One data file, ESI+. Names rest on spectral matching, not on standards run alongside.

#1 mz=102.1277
58.0653	11	C3H8N+
60.0809	7	C3H10N+
72.0806	4	C4H10N+
74.0966	16	C4H12N+
77.9084	3
90.9556	4
102.1278	100	precursor
Annotation: Ion C6H16N+, likely [M+H]+ of C6H15N; structure open. Likely class: Organonitrogen compounds. Retention time: 505 s. CE 57.
Possible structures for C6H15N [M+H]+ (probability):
  0.36 Triethylamine, CCN(CC)CC
  0.64 other

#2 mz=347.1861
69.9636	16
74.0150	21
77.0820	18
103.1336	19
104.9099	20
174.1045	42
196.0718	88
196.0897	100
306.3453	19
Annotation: Unassigned. Retention time: 514 s. CE 57.

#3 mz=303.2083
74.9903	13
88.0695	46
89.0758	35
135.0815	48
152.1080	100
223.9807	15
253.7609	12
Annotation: Unknown. Retention time: 514 s. CE 57.

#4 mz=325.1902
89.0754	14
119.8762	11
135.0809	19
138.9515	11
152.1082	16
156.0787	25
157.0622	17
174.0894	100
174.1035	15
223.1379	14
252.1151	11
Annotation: No annotation. Retention time: 515 s. CE 57.

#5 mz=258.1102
56.9375	5
60.0809	17	C3H10N+
71.0731	12
86.0966	23	C5H12N+
98.9842	20	H4O4P+
104.1070	100	C5H14NO+
125.0001	22	C2H6O4P+
159.9372	5
183.0833	4
184.0725	8	C5H15NO4P+
258.1097	49	precursor
Annotation: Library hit: Glycero-3-phosphocholine; C8H20NO6P; [M+H]+; C[N+](C)(C)CCOP(=O)([O-])OCC(O)CO. A positional isomer or stereoisomer could give the same spectrum. Compound class: Lipids and lipid-like molecules > Glycerophospholipids. Retention time: 515 s. CE 57.

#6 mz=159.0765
53.0389	4	C4H5+
54.0423	7
70.0652	100	C4H8N+
95.0491	4
96.0525	19
106.0482	9
113.0710	42	C5H9N2O+
114.0551	9	C5H8NO2+
142.0043	8
159.0764	11	precursor
Annotation: The ion is C6H11N2O3+. Likely class: Carboxylic acids and derivatives. Retention time: 528 s. CE 57.

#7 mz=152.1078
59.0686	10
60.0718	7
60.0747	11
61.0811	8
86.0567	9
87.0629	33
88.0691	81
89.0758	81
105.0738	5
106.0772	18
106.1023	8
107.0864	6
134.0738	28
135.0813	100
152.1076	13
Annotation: Not annotated. Retention time: 529 s. CE 57.

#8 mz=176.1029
70.0652	100	C4H8N+
113.0710	47	C5H9N2O+
114.0549	7	C5H8NO2+
115.0865	11	C5H11N2O+
116.0705	7	C5H10NO2+ from *CCCC(N)C(=O)O
159.0764	75	C6H11N2O3+
176.1031	5	precursor
Annotation: Level 2: Citrulline | C6H13N3O3 | [M+H]+ | NC(=O)NCCCC(N)C(=O)O. Class: Organic acids and derivatives > Carboxylic acids and derivatives. Retention time: 531 s. CE 57.

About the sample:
Acquired on: Thermo Q Exactive HF hybrid Orbitrap
Run type: blank
Title: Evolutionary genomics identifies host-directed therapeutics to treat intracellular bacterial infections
